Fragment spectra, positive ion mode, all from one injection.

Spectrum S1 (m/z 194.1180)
DOMINANT (>50%): m/z 194.118 [precursor], 135.044 [C8H7O2+]
MINOR (5-20%): m/z 178.050, 113.964, 136.048
TRACE (<5%): m/z 150.055 [C8H8NO2+], 107.049 [C7H7O+], 131.974, 109.959, 170.973
Interpretation: The ion is C11H16NO2+. (p = 0.99). Retention time: 2.1 min.

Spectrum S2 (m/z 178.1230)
DOMINANT (>50%): m/z 178.123 [precursor]
MAJOR (20-50%): m/z 119.049 [C8H7O+]
MINOR (5-20%): m/z 150.055, 91.054 [C7H7+]
TRACE (<5%): m/z 120.053, 97.991, 116.002, 151.059, 122.060, 88.022
Interpretation: The ion is C11H16NO+. (p = 0.96). Retention time: 2.1 min.

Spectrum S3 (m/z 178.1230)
DOMINANT (>50%): m/z 178.123 [precursor], 119.049 [C8H7O+]
MINOR (5-20%): m/z 150.055, 91.054 [C7H7+], 120.053
TRACE (<5%): m/z 97.991, 116.002, 122.060 [C7H8NO+], 151.059, 95.049
Interpretation: The ion is C11H16NO+. (p = 0.96). Retention time: 2.2 min.

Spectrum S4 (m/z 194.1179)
DOMINANT (>50%): m/z 194.118 [precursor], 135.044 [C8H7O2+]
MINOR (5-20%): m/z 113.964, 178.050, 136.047
TRACE (<5%): m/z 131.974, 150.055 [C8H8NO2+], 107.049 [C7H7O+], 109.959
Interpretation: The ion is C11H16NO2+. (p = 0.99). Retention time: 2.2 min.

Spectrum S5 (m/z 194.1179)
DOMINANT (>50%): m/z 194.118 [precursor], 135.044 [C8H7O2+]
MAJOR (20-50%): m/z 154.123, 137.096 [C9H13O+]
MINOR (5-20%): m/z 109.065 [C7H9O+], 113.964, 178.050, 131.974, 136.048, 150.055 [C8H8NO2+]
Interpretation: The ion is C11H16NO2+. (p = 0.99). Retention time: 2.3 min.

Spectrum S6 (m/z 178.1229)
DOMINANT (>50%): m/z 178.123 [precursor]
MAJOR (20-50%): m/z 119.049 [C8H7O+]
MINOR (5-20%): m/z 150.055, 91.054 [C7H7+]
TRACE (<5%): m/z 97.991, 120.052, 116.002, 151.059, 95.049, 122.060
Interpretation: The ion is C11H16NO+. (p = 0.96). Retention time: 2.3 min.

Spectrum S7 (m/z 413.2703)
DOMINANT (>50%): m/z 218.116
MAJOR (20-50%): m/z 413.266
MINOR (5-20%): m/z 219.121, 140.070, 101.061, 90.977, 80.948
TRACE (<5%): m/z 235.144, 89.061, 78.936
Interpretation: Unknown. Retention time: 2.3 min.

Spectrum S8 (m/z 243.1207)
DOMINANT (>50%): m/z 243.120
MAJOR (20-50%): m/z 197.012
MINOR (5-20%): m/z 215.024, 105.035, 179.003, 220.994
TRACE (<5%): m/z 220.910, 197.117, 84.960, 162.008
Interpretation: Unassigned. Retention time: 2.4 min.

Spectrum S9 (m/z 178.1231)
DOMINANT (>50%): m/z 178.123 [precursor]
MAJOR (20-50%): m/z 119.049 [C8H7O+]
MINOR (5-20%): m/z 150.055, 91.054 [C7H7+], 97.991
TRACE (<5%): m/z 120.052, 116.002, 151.059, 122.060, 155.975
Interpretation: The ion is C11H16NO+. (p = 0.96). Retention time: 2.4 min.

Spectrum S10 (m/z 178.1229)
DOMINANT (>50%): m/z 178.123 [precursor]
MAJOR (20-50%): m/z 119.049 [C8H7O+]
MINOR (5-20%): m/z 150.055, 91.054 [C7H7+], 97.991
TRACE (<5%): m/z 116.002, 120.053, 122.060 [C7H8NO+], 88.022, 151.058
Interpretation: The ion is C11H16NO+. (p = 0.96). Retention time: 2.5 min.

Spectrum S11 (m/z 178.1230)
DOMINANT (>50%): m/z 178.123 [precursor]
MAJOR (20-50%): m/z 119.049 [C8H7O+]
MINOR (5-20%): m/z 150.055, 91.054 [C7H7+], 97.991, 120.052
TRACE (<5%): m/z 116.002, 122.060 [C7H8NO+], 151.059, 95.049
Interpretation: The ion is C11H16NO+. (p = 0.96). Retention time: 2.6 min.

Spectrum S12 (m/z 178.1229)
DOMINANT (>50%): m/z 178.123 [precursor]
MAJOR (20-50%): m/z 119.049 [C8H7O+]
MINOR (5-20%): m/z 150.055, 91.054 [C7H7+], 97.991, 120.053, 116.002
TRACE (<5%): m/z 122.060, 135.031, 151.059
Interpretation: The ion is C11H16NO+. (p = 0.96). Retention time: 2.7 min.

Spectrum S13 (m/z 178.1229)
DOMINANT (>50%): m/z 178.123 [precursor], 119.049 [C8H7O+]
MINOR (5-20%): m/z 150.055, 91.054 [C7H7+], 97.991, 116.002
TRACE (<5%): m/z 120.052, 151.059, 88.022, 135.032
Interpretation: The ion is C11H16NO+. (p = 0.96). Retention time: 2.8 min.

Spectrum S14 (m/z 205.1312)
DOMINANT (>50%): m/z 205.131 [precursor], 178.120 [C9H17NNaO+]
MINOR (5-20%): m/z 179.124
TRACE (<5%): m/z 166.050
Interpretation: The ion is C10H18N2NaO+. (p = 0.94). Retention time: 2.9 min.

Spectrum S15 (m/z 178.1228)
DOMINANT (>50%): m/z 178.123 [precursor], 119.049 [C8H7O+]
MINOR (5-20%): m/z 150.055, 91.054 [C7H7+], 97.991, 116.002
TRACE (<5%): m/z 120.052, 151.059, 88.022, 122.060
Interpretation: The ion is C11H16NO+. (p = 0.96). Retention time: 2.9 min.

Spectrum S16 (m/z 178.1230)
DOMINANT (>50%): m/z 178.123 [precursor]
MAJOR (20-50%): m/z 119.049 [C8H7O+]
MINOR (5-20%): m/z 150.055, 91.054 [C7H7+], 97.991, 116.002
TRACE (<5%): m/z 120.053, 151.059, 88.022, 122.060
Interpretation: The ion is C11H16NO+. (p = 0.96). Retention time: 3.0 min.

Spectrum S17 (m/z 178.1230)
DOMINANT (>50%): m/z 178.123 [precursor]
MAJOR (20-50%): m/z 119.049 [C8H7O+]
MINOR (5-20%): m/z 150.055, 91.054 [C7H7+], 97.991, 116.002
TRACE (<5%): m/z 120.052, 135.032, 88.022, 151.059
Interpretation: The ion is C11H16NO+. (p = 0.96). Retention time: 3.1 min.

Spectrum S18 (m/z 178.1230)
DOMINANT (>50%): m/z 178.123 [precursor], 119.049 [C8H7O+]
MINOR (5-20%): m/z 150.055, 91.054 [C7H7+], 97.991, 116.002, 120.053
TRACE (<5%): m/z 151.059, 88.022, 95.049
Interpretation: The ion is C11H16NO+. (p = 0.96). Retention time: 3.2 min.

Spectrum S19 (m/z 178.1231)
DOMINANT (>50%): m/z 178.123 [precursor]
MAJOR (20-50%): m/z 119.049 [C8H7O+]
MINOR (5-20%): m/z 150.055, 91.054 [C7H7+], 97.991, 116.002
TRACE (<5%): m/z 120.053, 155.975, 151.059, 88.022
Interpretation: The ion is C11H16NO+. (p = 0.96). Retention time: 3.3 min.

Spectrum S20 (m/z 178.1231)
DOMINANT (>50%): m/z 178.123 [precursor]
MAJOR (20-50%): m/z 119.049 [C8H7O+]
MINOR (5-20%): m/z 150.055, 91.054 [C7H7+], 97.991, 116.002
TRACE (<5%): m/z 120.053, 134.013, 95.049
Interpretation: The ion is C11H16NO+. (p = 0.96). Retention time: 3.4 min.

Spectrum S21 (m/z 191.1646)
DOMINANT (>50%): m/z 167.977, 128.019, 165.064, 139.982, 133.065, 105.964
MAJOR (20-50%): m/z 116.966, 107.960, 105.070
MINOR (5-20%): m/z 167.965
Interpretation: No confident match or formula. Retention time: 3.4 min.

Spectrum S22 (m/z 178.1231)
DOMINANT (>50%): m/z 178.123 [precursor], 119.049 [C8H7O+]
MINOR (5-20%): m/z 150.055, 91.054 [C7H7+], 97.991, 116.002
TRACE (<5%): m/z 120.052, 135.031, 122.060, 151.059
Interpretation: The ion is C11H16NO+. (p = 0.96). Retention time: 3.4 min.

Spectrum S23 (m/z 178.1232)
DOMINANT (>50%): m/z 178.123 [precursor]
MAJOR (20-50%): m/z 119.049 [C8H7O+]
MINOR (5-20%): m/z 150.055, 91.054 [C7H7+], 97.991, 116.002
TRACE (<5%): m/z 120.053, 88.022, 95.049, 122.060
Interpretation: The ion is C11H16NO+. (p = 0.96). Retention time: 3.5 min.

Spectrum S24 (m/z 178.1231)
DOMINANT (>50%): m/z 178.123 [precursor]
MAJOR (20-50%): m/z 119.049 [C8H7O+]
MINOR (5-20%): m/z 150.055, 91.054 [C7H7+], 97.991, 116.002, 120.053
TRACE (<5%): m/z 88.022, 151.059, 122.060
Interpretation: The ion is C11H16NO+. (p = 0.96). Retention time: 3.6 min.

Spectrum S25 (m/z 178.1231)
DOMINANT (>50%): m/z 178.123 [precursor]
MAJOR (20-50%): m/z 119.049 [C8H7O+]
MINOR (5-20%): m/z 150.055, 91.054 [C7H7+], 97.991, 116.002
TRACE (<5%): m/z 120.053, 151.059, 88.022, 135.032
Interpretation: The ion is C11H16NO+. (p = 0.96). Retention time: 3.7 min.

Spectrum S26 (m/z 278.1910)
DOMINANT (>50%): m/z 278.190 [precursor], 233.133 [C18H17+]
MAJOR (20-50%): m/z 91.054 [C7H7+], 117.070 [C9H9+], 105.070 [C8H9+], 80.948
MINOR (5-20%): m/z 191.086 [C15H11+], 149.024, 234.136, 155.086 [C12H11+]
Interpretation: The ion is C20H24N+. Likely class: Dibenzocycloheptenes. (p = 1.00). Retention time: 3.7 min.

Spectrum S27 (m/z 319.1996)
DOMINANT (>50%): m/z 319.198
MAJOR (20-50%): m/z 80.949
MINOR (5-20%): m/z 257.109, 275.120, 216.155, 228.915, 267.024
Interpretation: No confident match or formula. Retention time: 3.8 min.

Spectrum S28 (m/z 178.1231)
DOMINANT (>50%): m/z 178.123 [precursor]
MAJOR (20-50%): m/z 119.049 [C8H7O+]
MINOR (5-20%): m/z 150.055, 91.054 [C7H7+], 97.991, 116.002, 120.053
TRACE (<5%): m/z 122.060 [C7H8NO+], 95.049, 151.059
Interpretation: The ion is C11H16NO+. (p = 0.96). Retention time: 3.8 min.

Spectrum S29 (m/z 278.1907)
DOMINANT (>50%): m/z 278.190 [precursor]
MAJOR (20-50%): m/z 233.133 [C18H17+], 91.054 [C7H7+], 105.070 [C8H9+], 117.070 [C9H9+]
MINOR (5-20%): m/z 191.086 [C15H11+], 80.948, 234.136, 84.082 [C5H10N+], 155.086 [C12H11+]
Interpretation: The ion is C20H24N+. Likely class: Dibenzocycloheptenes. (p = 1.00). Retention time: 3.9 min.

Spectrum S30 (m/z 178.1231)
DOMINANT (>50%): m/z 178.123 [precursor]
MAJOR (20-50%): m/z 119.049 [C8H7O+]
MINOR (5-20%): m/z 150.055, 91.054 [C7H7+], 97.991, 116.002, 120.053
TRACE (<5%): m/z 135.031, 122.060, 151.059
Interpretation: The ion is C11H16NO+. (p = 0.96). Retention time: 3.9 min.

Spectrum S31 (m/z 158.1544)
DOMINANT (>50%): m/z 158.154 [precursor]
MAJOR (20-50%): m/z 102.091 [C5H12NO+]
TRACE (<5%): m/z 128.951, 125.003, 146.961, 113.964, 103.095, 135.945, 131.974, 90.977
Interpretation: C9H20NO+; most likely C9H19NO as [M+H]+. No structure assigned. (p = 0.97). Retention time: 4.0 min.

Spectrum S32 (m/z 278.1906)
DOMINANT (>50%): m/z 278.190 [precursor]
MAJOR (20-50%): m/z 233.133 [C18H17+], 238.144, 91.054 [C7H7+], 117.070 [C9H9+], 80.948, 105.070 [C8H9+], 178.123
MINOR (5-20%): m/z 191.085 [C15H11+], 149.023
Interpretation: The ion is C20H24N+. Likely class: Dibenzocycloheptenes. (p = 1.00). Retention time: 4.0 min.

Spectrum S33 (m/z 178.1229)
DOMINANT (>50%): m/z 178.123 [precursor]
MAJOR (20-50%): m/z 119.049 [C8H7O+]
MINOR (5-20%): m/z 150.055, 91.054 [C7H7+], 97.991, 116.002
TRACE (<5%): m/z 120.053, 151.059, 135.031, 122.060
Interpretation: The ion is C11H16NO+. (p = 0.96). Retention time: 4.0 min.

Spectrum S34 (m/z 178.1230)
DOMINANT (>50%): m/z 178.123 [precursor]
MAJOR (20-50%): m/z 119.049 [C8H7O+]
MINOR (5-20%): m/z 150.055, 91.054 [C7H7+], 97.991, 116.002
TRACE (<5%): m/z 120.053, 151.059, 88.022
Interpretation: The ion is C11H16NO+. (p = 0.96). Retention time: 4.1 min.

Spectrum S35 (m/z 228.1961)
DOMINANT (>50%): m/z 95.086 [C7H11+], 109.101 [C8H13+], 175.148 [C13H19+]
MAJOR (20-50%): m/z 81.070 [C6H9+], 193.159 [C13H21O+], 97.102 [C7H13+], 163.943, 83.087, 228.200, 119.087
Interpretation: The ion is C13H26NO2+. Likely class: Fatty Acyls. (p = 1.00). Retention time: 4.1 min.

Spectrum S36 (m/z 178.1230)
DOMINANT (>50%): m/z 178.123 [precursor]
MAJOR (20-50%): m/z 119.049 [C8H7O+]
MINOR (5-20%): m/z 150.055, 91.054 [C7H7+], 97.991, 116.002
TRACE (<5%): m/z 120.053, 122.060 [C7H8NO+], 151.059, 95.049 [C6H7O+]
Interpretation: The ion is C11H16NO+. (p = 0.96). Retention time: 4.2 min.
Structure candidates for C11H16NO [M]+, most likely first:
- [(E)-2-(4-hydroxyphenyl)ethenyl]-trimethylazanium, C[N+](C)(C)C=Cc1ccc(O)cc1, p=0.30
- something else, p=0.70

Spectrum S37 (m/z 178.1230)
DOMINANT (>50%): m/z 178.123 [precursor]
MAJOR (20-50%): m/z 119.049 [C8H7O+]
MINOR (5-20%): m/z 150.055, 91.054 [C7H7+], 97.991, 116.002
TRACE (<5%): m/z 120.052, 122.060 [C7H8NO+], 151.059, 134.013
Interpretation: The ion is C11H16NO+. (p = 0.96). Retention time: 4.3 min.

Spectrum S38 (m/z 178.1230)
DOMINANT (>50%): m/z 178.123 [precursor]
MAJOR (20-50%): m/z 119.049 [C8H7O+]
MINOR (5-20%): m/z 150.055, 91.054 [C7H7+], 97.991, 116.002, 120.053
TRACE (<5%): m/z 149.024, 150.028, 122.060 [C7H8NO+]
Interpretation: The ion is C11H16NO+. (p = 0.96). Retention time: 4.4 min.

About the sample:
Organism: Zea mays
MS platform: Q-Exactive
Preparation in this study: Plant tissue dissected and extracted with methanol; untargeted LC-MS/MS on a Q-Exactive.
Material: corn plant tissue
Extract: methanol
Treatment: untreated control
Dataset: Corn-Bacillus Interaction V
Keywords: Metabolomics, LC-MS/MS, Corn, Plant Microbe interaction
